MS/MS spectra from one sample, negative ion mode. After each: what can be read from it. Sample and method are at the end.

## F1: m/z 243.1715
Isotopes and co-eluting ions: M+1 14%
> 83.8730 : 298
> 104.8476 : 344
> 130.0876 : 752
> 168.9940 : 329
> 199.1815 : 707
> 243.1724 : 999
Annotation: Ion C12H23N2O3-, likely [M-H]- of C12H24N2O3; structure open. Likely class: Carboxylic acids and derivatives. Estimated probability 0.92. RT = 2.2 min Energy setting: 77.
Fragment ions: 130.0876 C6H12NO2- loss of C6H11NO | 199.1815 C11H23N2O- loss of CO2 | 243.1724 precursor
Chance of each structure for C12H24N2O3 [M-H]-: 0.28 H-Leu-Ile-OH, CCC(C)C(NC(=O)C(N)CC(C)C)C(=O)O | 0.05 Leucylleucine, CC(C)CC(N)C(=O)NC(CC(C)C)C(=O)O | 0.67 something else

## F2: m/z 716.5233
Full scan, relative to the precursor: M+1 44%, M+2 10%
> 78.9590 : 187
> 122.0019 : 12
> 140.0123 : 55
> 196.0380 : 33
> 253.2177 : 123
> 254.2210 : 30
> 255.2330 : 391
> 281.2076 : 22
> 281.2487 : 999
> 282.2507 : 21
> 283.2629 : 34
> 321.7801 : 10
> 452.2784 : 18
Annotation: Level 3: PE 16:0_18:1 | C39H76NO8P | [M-H]-. Double-bond positions are not determined. RT = 2.2 min Energy setting: 77.
Fragment ions: 78.9590 O3P- | 140.0123 C2H7NO4P- | 253.2177 C16H29O2- | 255.2330 C16H31O2- | 281.2487 C18H33O2-

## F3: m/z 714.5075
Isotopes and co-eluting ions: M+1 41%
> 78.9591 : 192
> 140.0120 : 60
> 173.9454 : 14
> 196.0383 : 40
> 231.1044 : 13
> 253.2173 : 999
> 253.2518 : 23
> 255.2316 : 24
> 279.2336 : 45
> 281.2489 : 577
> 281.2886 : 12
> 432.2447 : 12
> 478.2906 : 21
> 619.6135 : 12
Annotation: Head-group and chain ions give phosphatidylethanolamine: PE 16:1_18:1, C39H74NO8P, [M-H]-. RT = 2.2 min Energy setting: 77.
Fragment ions: 78.9591 O3P- | 140.0120 C2H7NO4P- | 196.0383 C5H11NO5P- | 253.2173 C16H29O2- | 279.2336 C18H31O2- | 281.2489 C18H33O2-

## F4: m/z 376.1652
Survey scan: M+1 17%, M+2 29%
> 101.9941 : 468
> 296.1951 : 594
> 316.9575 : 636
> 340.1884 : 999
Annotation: Ion C16H27ClN3O5-, likely [M+Cl]- of C16H27N3O5; structure open. This ion alone may not settle the call. Estimated probability 0.91. RT = 2.2 min Energy setting: 77.
Fragment ions: 340.1884 C16H26N3O5- loss of HCl

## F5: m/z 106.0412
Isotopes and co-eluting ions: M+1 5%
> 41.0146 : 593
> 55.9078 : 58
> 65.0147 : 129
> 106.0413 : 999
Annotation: The ion is C5H4N3-. Possibly formed in the source. Estimated probability 0.94. RT = 2.2 min Energy setting: 77.
Fragment ions: 65.0147 C3HN2- loss of C2H3N | 106.0413 precursor

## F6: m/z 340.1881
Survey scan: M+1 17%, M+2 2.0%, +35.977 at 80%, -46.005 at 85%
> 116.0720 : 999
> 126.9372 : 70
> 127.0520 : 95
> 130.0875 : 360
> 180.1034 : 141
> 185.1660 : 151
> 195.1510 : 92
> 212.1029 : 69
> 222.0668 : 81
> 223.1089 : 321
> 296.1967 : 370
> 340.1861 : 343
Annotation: The ion is C16H26N3O5-. Estimated probability 0.99. RT = 2.2 min Energy setting: 77.
Fragment ions: 116.0720 C5H10NO2- | 127.0520 C5H7N2O2- | 130.0875 C6H12NO2- | 180.1034 C10H14NO2- loss of C6H12N2O3 | 185.1660 C10H21N2O- loss of C6H5NO4 | 195.1510 C11H19N2O- loss of C5H7NO4 | 223.1089 C11H15N2O3- loss of C5H11NO2 | 340.1861 precursor

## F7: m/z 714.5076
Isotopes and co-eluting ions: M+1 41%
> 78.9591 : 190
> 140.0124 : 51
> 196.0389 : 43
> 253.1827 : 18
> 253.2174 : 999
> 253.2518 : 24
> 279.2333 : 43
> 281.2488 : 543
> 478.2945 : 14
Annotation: [M-H]- of PE 16:1_18:1, C39H74NO8P (rule-based lipid annotation). Chain lengths come from the fragments; sn-positions and double-bond positions are open. RT = 2.3 min Energy setting: 77.
Fragment ions: 78.9591 O3P- | 140.0124 C2H7NO4P- | 196.0389 C5H11NO5P- | 253.2174 C16H29O2- | 279.2333 C18H31O2- | 281.2488 C18H33O2-

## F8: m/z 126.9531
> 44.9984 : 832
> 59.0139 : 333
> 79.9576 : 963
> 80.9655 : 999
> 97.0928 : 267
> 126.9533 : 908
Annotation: Ion CH3O3S2-, likely [M-H]- of CH4O3S2; structure open. Estimated probability 0.92. RT = 2.3 min Energy setting: 77.
Fragment ions: 44.9984 CHO2- loss of H2OS2 | 80.9655 HO3S- loss of CH2S | 126.9533 precursor
Chance of each structure for CH4O3S2 [M-H]-: 0.38 sulfanylmethanesulfonic acid, O=S(=O)(O)CS | 0.37 sulfosulfanylmethane, CSS(=O)(=O)O | 0.25 something else

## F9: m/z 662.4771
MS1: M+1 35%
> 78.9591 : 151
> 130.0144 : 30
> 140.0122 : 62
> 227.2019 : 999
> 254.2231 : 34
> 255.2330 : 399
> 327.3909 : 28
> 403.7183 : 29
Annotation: PE 14:0_16:0, C35H70NO8P, [M-H]-; phosphatidylethanolamine by its class-specific fragments. Branching and the place of the chain on the backbone are not determined. RT = 2.3 min Energy setting: 77.
Fragment ions: 78.9591 O3P- | 140.0122 C2H7NO4P- | 227.2019 C14H27O2- | 255.2330 C16H31O2-

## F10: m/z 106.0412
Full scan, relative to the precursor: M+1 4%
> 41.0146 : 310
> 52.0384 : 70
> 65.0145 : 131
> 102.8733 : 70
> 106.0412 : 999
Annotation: The ion is C5H4N3-. Possibly formed in the source. Estimated probability 0.96. RT = 2.3 min Energy setting: 77.
Fragment ions: 65.0145 C3HN2- loss of C2H3N | 106.0412 precursor

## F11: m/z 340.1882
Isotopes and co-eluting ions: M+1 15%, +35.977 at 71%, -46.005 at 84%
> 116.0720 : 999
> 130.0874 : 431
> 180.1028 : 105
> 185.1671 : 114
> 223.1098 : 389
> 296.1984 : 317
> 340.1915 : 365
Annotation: The ion is C16H26N3O5-. Estimated probability 0.99. RT = 2.3 min Energy setting: 77.
Fragment ions: 116.0720 C5H10NO2- | 130.0874 C6H12NO2- | 180.1028 C10H14NO2- loss of C6H12N2O3 | 185.1671 C10H21N2O- loss of C6H5NO4 | 223.1098 C11H15N2O3- loss of C5H11NO2 | 296.1984 C15H26N3O3- loss of CO2 | 340.1915 precursor

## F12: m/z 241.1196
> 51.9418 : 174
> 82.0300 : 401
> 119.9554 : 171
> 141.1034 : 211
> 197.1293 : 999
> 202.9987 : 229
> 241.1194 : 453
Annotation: Ion C11H17N2O4-, likely [M-H]- of C11H18N2O4; structure open. Likely class: Carboxylic acids and derivatives. Estimated probability 0.94. RT = 2.3 min Energy setting: 77.
Fragment ions: 82.0300 C4H4NO- loss of C7H13NO3 | 141.1034 C7H13N2O- loss of C4H4O3 | 197.1293 C10H17N2O2- loss of CO2 | 241.1194 precursor
Chance of each structure for C11H18N2O4 [M-H]-: 0.41 Pyroglutamylleucine, CC(C)CC(NC(=O)C1CCC(=O)N1)C(=O)O | 0.28 PyroglutamylIsoleucine, CCC(C)C(NC(=O)C1CCC(=O)N1)C(=O)O | 0.05 2-[(5-oxopyrrolidine-2-carbonyl)amino]hexanoic acid, CCCCC(NC(=O)C1CCC(=O)N1)C(=O)O | 0.26 something else

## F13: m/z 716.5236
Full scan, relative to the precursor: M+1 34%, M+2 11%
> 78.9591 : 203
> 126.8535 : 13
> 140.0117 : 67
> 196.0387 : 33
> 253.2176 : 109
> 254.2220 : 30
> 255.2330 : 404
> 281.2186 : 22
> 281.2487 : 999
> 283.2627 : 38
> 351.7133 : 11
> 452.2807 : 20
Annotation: Level 3: PE 16:0_18:1 | C39H76NO8P | [M-H]-. RT = 2.3 min Energy setting: 77.
Fragment ions: 78.9591 O3P- | 140.0117 C2H7NO4P- | 253.2176 C16H29O2- | 255.2330 C16H31O2- | 281.2487 C18H33O2-

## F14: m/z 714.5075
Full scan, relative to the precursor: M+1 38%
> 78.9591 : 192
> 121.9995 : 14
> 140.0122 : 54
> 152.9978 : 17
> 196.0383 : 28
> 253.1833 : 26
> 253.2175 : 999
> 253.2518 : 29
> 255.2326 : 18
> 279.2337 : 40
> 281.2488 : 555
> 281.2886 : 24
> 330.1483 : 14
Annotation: Fragments are those of a phosphatidylethanolamine. Mass fits PE 16:1_18:1, C39H74NO8P, as [M-H]-. Chain lengths come from the fragments; sn-positions and double-bond positions are open. RT = 2.3 min Energy setting: 77.
Fragment ions: 78.9591 O3P- | 140.0122 C2H7NO4P- | 253.2175 C16H29O2- | 279.2337 C18H31O2- | 281.2488 C18H33O2-

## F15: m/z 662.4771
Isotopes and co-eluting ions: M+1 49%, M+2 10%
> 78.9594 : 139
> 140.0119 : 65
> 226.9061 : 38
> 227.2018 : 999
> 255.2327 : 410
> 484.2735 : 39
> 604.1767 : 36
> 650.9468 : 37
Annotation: phosphatidylethanolamine; PE 14:0_16:0; C35H70NO8P; [M-H]-. The spectrum gives chain length, not branching or attachment site. RT = 2.4 min Energy setting: 77.
Fragment ions: 78.9594 O3P- | 140.0119 C2H7NO4P- | 227.2018 C14H27O2- | 255.2327 C16H31O2-

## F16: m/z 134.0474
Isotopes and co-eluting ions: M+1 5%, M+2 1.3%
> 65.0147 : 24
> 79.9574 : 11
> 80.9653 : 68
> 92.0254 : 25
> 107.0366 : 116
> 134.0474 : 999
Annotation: Best structure, with high confidence: Adenine, Nc1nc[nH]c2ncnc1-2 (C5H5N5, [M-H]-). Estimated probability 0.90. RT = 2.4 min Energy setting: 77.
Fragment ions: 65.0147 C3HN2- loss of C2H3N3 | 92.0254 C4H2N3- loss of CH2N2 | 107.0366 C4H3N4- loss of HCN | 134.0474 precursor
Chance of each structure for C5H5N5 [M-H]-: 0.90 Adenine, Nc1nc[nH]c2ncnc1-2 | 0.10 something else

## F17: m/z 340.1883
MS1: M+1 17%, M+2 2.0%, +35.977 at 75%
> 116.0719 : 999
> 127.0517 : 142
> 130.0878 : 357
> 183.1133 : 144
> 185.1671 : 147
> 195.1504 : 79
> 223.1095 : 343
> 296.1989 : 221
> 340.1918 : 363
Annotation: The ion is C16H26N3O5-. Estimated probability 0.99. RT = 2.4 min Energy setting: 77.
Fragment ions: 116.0719 C5H10NO2- | 127.0517 C5H7N2O2- | 130.0878 C6H12NO2- | 183.1133 C9H15N2O2- loss of C7H11NO3 | 185.1671 C10H21N2O- loss of C6H5NO4 | 195.1504 C11H19N2O- loss of C5H7NO4 | 223.1095 C11H15N2O3- loss of C5H11NO2 | 296.1989 C15H26N3O3- loss of CO2 | 340.1918 precursor

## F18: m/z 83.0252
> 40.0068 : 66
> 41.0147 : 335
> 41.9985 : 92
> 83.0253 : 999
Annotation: Ion C3H3N2O-, likely [M-H]- of C3H4N2O; structure open. Estimated probability 0.96. RT = 2.4 min Energy setting: 77.
Fragment ions: 41.9985 CNO- loss of C2H3N | 83.0253 precursor
Chance of each structure for C3H4N2O [M-H]-: 0.25 N-cyanoacetamide, CC(=O)NC#N | 0.75 something else

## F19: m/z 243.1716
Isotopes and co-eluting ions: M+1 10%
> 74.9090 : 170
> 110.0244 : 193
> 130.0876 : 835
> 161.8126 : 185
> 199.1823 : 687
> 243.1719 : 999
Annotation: Ion C12H23N2O3-, likely [M-H]- of C12H24N2O3; structure open. Likely class: Carboxylic acids and derivatives. Estimated probability 0.98. RT = 2.4 min Energy setting: 77.
Fragment ions: 110.0244 C5H4NO2- loss of C7H19NO | 130.0876 C6H12NO2- loss of C6H11NO | 199.1823 C11H23N2O- loss of CO2 | 243.1719 precursor
Chance of each structure for C12H24N2O3 [M-H]-: 0.15 H-Leu-Ile-OH, CCC(C)C(NC(=O)C(N)CC(C)C)C(=O)O | 0.08 Leucylleucine, CC(C)CC(N)C(=O)NC(CC(C)C)C(=O)O | 0.07 Isoleucylisoleucine, CCC(C)C(N)C(=O)NC(C(=O)O)C(C)CC | 0.05 H-Ile-Leu-OH, CCC(C)C(N)C(=O)NC(CC(C)C)C(=O)O | 0.65 something else

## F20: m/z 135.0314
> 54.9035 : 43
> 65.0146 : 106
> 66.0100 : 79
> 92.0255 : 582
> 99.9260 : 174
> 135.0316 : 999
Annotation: The ion is C5H3N4O-. Likely class: Imidazopyrimidines. Estimated probability 1.00. RT = 2.4 min Energy setting: 77.
Fragment ions: 65.0146 C3HN2- loss of C2H2N2O | 92.0255 C4H2N3- loss of HNCO | 135.0316 precursor

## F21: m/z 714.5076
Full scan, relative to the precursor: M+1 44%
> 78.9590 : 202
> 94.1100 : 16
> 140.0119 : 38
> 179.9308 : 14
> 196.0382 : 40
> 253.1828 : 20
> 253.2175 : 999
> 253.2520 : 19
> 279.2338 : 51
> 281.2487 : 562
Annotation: Head-group and chain ions give phosphatidylethanolamine: PE 16:1_18:1, C39H74NO8P, [M-H]-. RT = 2.4 min Energy setting: 77.
Fragment ions: 78.9590 O3P- | 196.0382 C5H11NO5P- | 253.2175 C16H29O2- | 279.2338 C18H31O2- | 281.2487 C18H33O2-

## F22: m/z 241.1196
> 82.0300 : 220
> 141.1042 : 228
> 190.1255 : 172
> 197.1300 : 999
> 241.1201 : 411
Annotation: Ion C11H17N2O4-, likely [M-H]- of C11H18N2O4; structure open. Likely class: Carboxylic acids and derivatives. Estimated probability 0.97. RT = 2.4 min Energy setting: 77.
Fragment ions: 82.0300 C4H4NO- loss of C7H13NO3 | 141.1042 C7H13N2O- loss of C4H4O3 | 197.1300 C10H17N2O2- loss of CO2 | 241.1201 precursor
Chance of each structure for C11H18N2O4 [M-H]-: 0.41 Pyroglutamylleucine, CC(C)CC(NC(=O)C1CCC(=O)N1)C(=O)O | 0.28 PyroglutamylIsoleucine, CCC(C)C(NC(=O)C1CCC(=O)N1)C(=O)O | 0.05 2-[(5-oxopyrrolidine-2-carbonyl)amino]hexanoic acid, CCCCC(NC(=O)C1CCC(=O)N1)C(=O)O | 0.26 something else

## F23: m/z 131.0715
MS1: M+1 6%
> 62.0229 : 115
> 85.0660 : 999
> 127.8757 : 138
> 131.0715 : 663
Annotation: The ion is C6H11O3-. Estimated probability 1.00. RT = 2.4 min Energy setting: 77.
Fragment ions: 85.0660 C5H9O- loss of CH2O2 | 131.0715 precursor

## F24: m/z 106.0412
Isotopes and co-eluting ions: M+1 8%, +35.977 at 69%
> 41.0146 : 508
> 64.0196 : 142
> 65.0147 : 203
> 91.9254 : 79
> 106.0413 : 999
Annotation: The ion is C5H4N3-. Possibly formed in the source. Estimated probability 1.00. RT = 2.4 min Energy setting: 77.
Fragment ions: 64.0196 C4H2N- loss of CH2N2 | 65.0147 C3HN2- loss of C2H3N | 106.0413 precursor

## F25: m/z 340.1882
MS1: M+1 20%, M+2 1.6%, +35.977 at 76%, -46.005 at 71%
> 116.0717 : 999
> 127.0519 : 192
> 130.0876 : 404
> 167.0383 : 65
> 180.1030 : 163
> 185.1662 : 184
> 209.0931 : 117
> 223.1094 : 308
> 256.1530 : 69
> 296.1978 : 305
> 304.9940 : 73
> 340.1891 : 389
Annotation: The ion is C16H26N3O5-. Estimated probability 0.99. RT = 2.4 min Energy setting: 77.
Fragment ions: 116.0717 C5H10NO2- | 127.0519 C5H7N2O2- | 130.0876 C6H12NO2- | 180.1030 C10H14NO2- loss of C6H12N2O3 | 185.1662 C10H21N2O- loss of C6H5NO4 | 209.0931 C10H13N2O3- loss of C6H13NO2 | 223.1094 C11H15N2O3- loss of C5H11NO2 | 296.1978 C15H26N3O3- loss of CO2 | 340.1891 precursor

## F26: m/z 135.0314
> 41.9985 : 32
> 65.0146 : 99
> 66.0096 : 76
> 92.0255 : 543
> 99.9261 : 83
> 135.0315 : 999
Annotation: The ion is C5H3N4O-. Likely class: Imidazopyrimidines. Estimated probability 1.00. RT = 2.5 min Energy setting: 77.
Fragment ions: 41.9985 CNO- loss of C4H3N3 | 65.0146 C3HN2- loss of C2H2N2O | 92.0255 C4H2N3- loss of HNCO | 135.0315 precursor

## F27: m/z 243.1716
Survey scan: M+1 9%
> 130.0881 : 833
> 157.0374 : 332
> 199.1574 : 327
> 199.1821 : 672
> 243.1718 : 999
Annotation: Ion C12H23N2O3-, likely [M-H]- of C12H24N2O3; structure open. Likely class: Carboxylic acids and derivatives. Estimated probability 1.00. RT = 2.5 min Energy setting: 77.
Fragment ions: 130.0881 C6H12NO2- loss of C6H11NO | 199.1821 C11H23N2O- loss of CO2 | 243.1718 precursor
Chance of each structure for C12H24N2O3 [M-H]-: 0.13 H-Leu-Ile-OH, CCC(C)C(NC(=O)C(N)CC(C)C)C(=O)O | 0.07 Isoleucylisoleucine, CCC(C)C(N)C(=O)NC(C(=O)O)C(C)CC | 0.07 Leucylleucine, CC(C)CC(N)C(=O)NC(CC(C)C)C(=O)O | 0.06 H-Ile-Leu-OH, CCC(C)C(N)C(=O)NC(CC(C)C)C(=O)O | 0.67 something else

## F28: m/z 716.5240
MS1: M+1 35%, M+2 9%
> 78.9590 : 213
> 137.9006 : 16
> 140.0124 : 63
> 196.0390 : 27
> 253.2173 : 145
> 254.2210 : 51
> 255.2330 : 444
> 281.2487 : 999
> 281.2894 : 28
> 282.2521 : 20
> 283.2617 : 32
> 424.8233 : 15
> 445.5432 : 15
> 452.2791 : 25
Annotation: Head-group and chain ions give phosphatidylethanolamine: PE 16:0_18:1, C39H76NO8P, [M-H]-. Chain lengths come from the fragments; sn-positions and double-bond positions are open. RT = 2.5 min Energy setting: 77.
Fragment ions: 78.9590 O3P- | 140.0124 C2H7NO4P- | 253.2173 C16H29O2- | 255.2330 C16H31O2- | 281.2487 C18H33O2-

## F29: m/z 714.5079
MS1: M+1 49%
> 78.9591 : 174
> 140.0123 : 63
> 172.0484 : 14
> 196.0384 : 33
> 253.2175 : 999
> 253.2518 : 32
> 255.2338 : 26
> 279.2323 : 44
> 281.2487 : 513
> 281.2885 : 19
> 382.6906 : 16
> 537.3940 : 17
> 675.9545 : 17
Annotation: PE 16:1_18:1, C39H74NO8P, [M-H]-; phosphatidylethanolamine by its class-specific fragments. Chain lengths come from the fragments; sn-positions and double-bond positions are open. RT = 2.5 min Energy setting: 77.
Fragment ions: 78.9591 O3P- | 140.0123 C2H7NO4P- | 253.2175 C16H29O2- | 279.2323 C18H31O2- | 281.2487 C18H33O2-

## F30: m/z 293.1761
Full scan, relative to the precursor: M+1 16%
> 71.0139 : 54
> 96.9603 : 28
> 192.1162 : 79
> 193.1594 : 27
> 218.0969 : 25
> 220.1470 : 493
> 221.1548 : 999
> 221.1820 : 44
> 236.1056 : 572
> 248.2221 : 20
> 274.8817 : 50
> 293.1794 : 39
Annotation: Unassigned. RT = 2.5 min Energy setting: 77.

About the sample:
Sample origin: Escherichia coli
Acquired on: Thermo Orbitrap Exploris 240
Preparation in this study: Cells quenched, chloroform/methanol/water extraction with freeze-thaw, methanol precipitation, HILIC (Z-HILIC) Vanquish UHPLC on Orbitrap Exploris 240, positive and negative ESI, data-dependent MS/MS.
Time: 0 h
Strain: clinical isolate
Material: bacterial cell pellet
Dose: 4x MIC
Dataset: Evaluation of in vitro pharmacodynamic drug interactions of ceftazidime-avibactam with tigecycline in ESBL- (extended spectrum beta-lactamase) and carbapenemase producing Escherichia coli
